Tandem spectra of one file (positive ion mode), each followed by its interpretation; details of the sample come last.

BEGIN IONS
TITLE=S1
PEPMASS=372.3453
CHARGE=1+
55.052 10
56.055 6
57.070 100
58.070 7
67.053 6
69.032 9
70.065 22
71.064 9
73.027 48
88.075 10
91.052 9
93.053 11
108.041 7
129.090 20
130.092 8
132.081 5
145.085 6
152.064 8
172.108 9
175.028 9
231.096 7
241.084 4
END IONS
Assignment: Composition C22H46NO3+; not identified further. Likely class: Fatty Acyls. Retention 2.6 min.
Assigned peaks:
57.070 C4H9+
67.053 C5H7+
69.032 C4H5O+
70.065 C4H8N+
73.027 C3H5O2+
88.075 C4H10NO+
93.053 C3H9O3+
129.090 C7H13O2+
145.085 C7H13O3+

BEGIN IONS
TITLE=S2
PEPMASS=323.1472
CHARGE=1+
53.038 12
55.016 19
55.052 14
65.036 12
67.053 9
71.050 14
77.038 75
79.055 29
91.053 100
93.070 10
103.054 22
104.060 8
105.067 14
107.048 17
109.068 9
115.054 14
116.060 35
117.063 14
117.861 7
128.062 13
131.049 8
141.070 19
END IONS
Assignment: C17H23O6+; most likely C17H22O6 as [M+H]+. No structure assigned. Retention 1.6 min.
Assigned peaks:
53.038 C4H5+
55.016 C3H3O+
67.053 C5H7+
71.050 C4H7O+
77.038 C6H5+
79.055 C6H7+
91.053 C7H7+
93.070 C7H9+
103.054 C8H7+
107.048 C7H7O+
115.054 C9H7+
131.049 C9H7O+ loss of C8H16O5
141.070 C11H9+ loss of C6H14O6

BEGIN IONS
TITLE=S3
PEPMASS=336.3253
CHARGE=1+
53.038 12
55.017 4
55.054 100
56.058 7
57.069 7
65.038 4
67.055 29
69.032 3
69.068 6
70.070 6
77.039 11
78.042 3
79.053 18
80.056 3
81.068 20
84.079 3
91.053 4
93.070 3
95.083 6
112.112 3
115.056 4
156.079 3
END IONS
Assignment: Composition C22H42NO+; not identified further. Retention 2.9 min.
Assigned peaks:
53.038 C4H5+
55.054 C4H7+
57.069 C4H9+
65.038 C5H5+
67.055 C5H7+
69.068 C5H9+
77.039 C6H5+
79.053 C6H7+
91.053 C7H7+

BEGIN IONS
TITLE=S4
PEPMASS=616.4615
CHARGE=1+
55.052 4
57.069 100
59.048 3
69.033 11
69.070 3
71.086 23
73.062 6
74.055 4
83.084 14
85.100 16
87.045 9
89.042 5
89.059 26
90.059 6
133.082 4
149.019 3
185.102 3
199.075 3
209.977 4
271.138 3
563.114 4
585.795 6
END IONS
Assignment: C30H66NO11+; most likely C30H62O11 as [M+NH4]+. No structure assigned. Retention 2.4 min.
Ranked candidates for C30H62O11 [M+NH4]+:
CCCCCCCCCCOCCOCCOCCOCCOCCOCCOCCOCCOCCOCCO, p=49%
something else, p=51%
Assigned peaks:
57.069 C4H9+
69.033 C4H5O+
71.086 C5H11+
83.084 C6H11+
85.100 C6H13+
87.045 C4H7O2+
89.059 C4H9O2+

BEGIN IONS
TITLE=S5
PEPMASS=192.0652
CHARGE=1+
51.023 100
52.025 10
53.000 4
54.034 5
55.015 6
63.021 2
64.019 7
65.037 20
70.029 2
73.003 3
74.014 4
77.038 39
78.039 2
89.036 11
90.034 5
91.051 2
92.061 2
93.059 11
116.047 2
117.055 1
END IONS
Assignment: Composition C10H10NO3+; not identified further. Retention 1.1 min.
Assigned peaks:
51.023 C4H3+ loss of C6H7NO3
54.034 C3H4N+ loss of C7H6O3
64.019 C4H2N+ loss of C6H8O3
65.037 C5H5+ loss of C5H5NO3
77.038 C6H5+ loss of C4H5NO3
90.034 C6H4N+ loss of C4H6O3

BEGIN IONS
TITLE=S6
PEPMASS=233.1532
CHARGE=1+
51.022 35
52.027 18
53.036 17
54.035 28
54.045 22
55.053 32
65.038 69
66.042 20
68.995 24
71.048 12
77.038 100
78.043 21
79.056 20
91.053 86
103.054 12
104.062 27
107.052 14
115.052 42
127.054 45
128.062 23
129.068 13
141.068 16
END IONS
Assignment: C15H21O2+; most likely C15H20O2 as [M+H]+. No structure assigned. Retention 1.8 min.
Assigned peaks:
51.022 C4H3+ loss of C11H18O2
55.053 C4H7+ loss of C11H14O2
65.038 C5H5+ loss of C10H16O2
71.048 C4H7O+ loss of C11H14O
77.038 C6H5+ loss of C9H16O2
79.056 C6H7+ loss of C9H14O2
91.053 C7H7+ loss of C8H14O2
103.054 C8H7+ loss of C7H14O2
127.054 C10H7+ loss of C5H14O2
129.068 C10H9+ loss of C5H12O2

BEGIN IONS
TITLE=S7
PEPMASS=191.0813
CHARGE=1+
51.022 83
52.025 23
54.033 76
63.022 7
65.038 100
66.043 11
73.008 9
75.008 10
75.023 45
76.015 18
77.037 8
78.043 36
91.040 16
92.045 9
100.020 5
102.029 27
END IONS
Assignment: C10H11N2O2+; most likely C10H10N2O2 as [M+H]+. No structure assigned. Retention 1.1 min.
Assigned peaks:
51.022 C4H3+ loss of C6H8N2O2
54.033 C3H4N+ loss of C7H7NO2
63.022 C5H3+ loss of C5H8N2O2
65.038 C5H5+ loss of C5H6N2O2
77.037 C6H5+ loss of C4H6N2O2

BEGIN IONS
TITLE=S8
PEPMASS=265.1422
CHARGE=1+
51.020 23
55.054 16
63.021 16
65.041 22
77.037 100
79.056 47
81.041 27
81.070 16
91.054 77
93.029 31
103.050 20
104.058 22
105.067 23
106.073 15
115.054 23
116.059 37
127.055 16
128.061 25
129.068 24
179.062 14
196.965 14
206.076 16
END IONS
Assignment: Composition C15H21O4+; not identified further. Retention 1.4 min.
Assigned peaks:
55.054 C4H7+
63.021 C5H3+
77.037 C6H5+ loss of C9H16O4
81.070 C6H9+ loss of C9H12O4
91.054 C7H7+ loss of C8H14O4
115.054 C9H7+ loss of C6H14O4
127.055 C10H7+ loss of C5H14O4
129.068 C10H9+ loss of C5H12O4

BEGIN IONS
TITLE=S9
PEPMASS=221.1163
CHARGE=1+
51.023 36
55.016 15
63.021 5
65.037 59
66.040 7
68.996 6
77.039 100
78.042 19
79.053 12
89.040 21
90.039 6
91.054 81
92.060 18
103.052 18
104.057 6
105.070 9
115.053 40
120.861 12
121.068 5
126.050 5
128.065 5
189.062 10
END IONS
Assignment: C13H17O3+; most likely C13H16O3 as [M+H]+. No structure assigned. Retention 2.5 min.
Assigned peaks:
51.023 C4H3+ loss of C9H14O3
55.016 C3H3O+ loss of C10H14O2
65.037 C5H5+ loss of C8H12O3
68.996 C3HO2+ loss of C10H16O
77.039 C6H5+ loss of C7H12O3
79.053 C6H7+ loss of C7H10O3
91.054 C7H7+ loss of C6H10O3
105.070 C8H9+ loss of C5H8O3
115.053 C9H7+ loss of C4H10O3

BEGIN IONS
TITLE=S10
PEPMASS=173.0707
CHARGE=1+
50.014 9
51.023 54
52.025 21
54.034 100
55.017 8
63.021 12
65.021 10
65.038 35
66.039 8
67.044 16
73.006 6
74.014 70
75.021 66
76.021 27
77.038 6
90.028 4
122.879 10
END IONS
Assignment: C10H9N2O+; most likely C10H8N2O as [M+H]+. No structure assigned. Retention 1.1 min.
Assigned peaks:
51.023 C4H3+ loss of C6H6N2O
54.034 C3H4N+ loss of C7H5NO
55.017 C3H3O+ loss of C7H6N2
63.021 C5H3+ loss of C5H6N2O
65.038 C5H5+ loss of C5H4N2O
77.038 C6H5+ loss of C4H4N2O

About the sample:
Species: Antarctic bacteria
Acquired on: Agilent QTOF
Preparation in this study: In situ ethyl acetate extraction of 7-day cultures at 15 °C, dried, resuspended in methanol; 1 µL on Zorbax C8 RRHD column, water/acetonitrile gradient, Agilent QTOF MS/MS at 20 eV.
Treatment: lipopolysaccharide (LPS)
Medium: ES
Data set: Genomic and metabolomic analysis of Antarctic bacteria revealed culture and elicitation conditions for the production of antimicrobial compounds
Tags: Metabolome, Antarctic, Bacteria
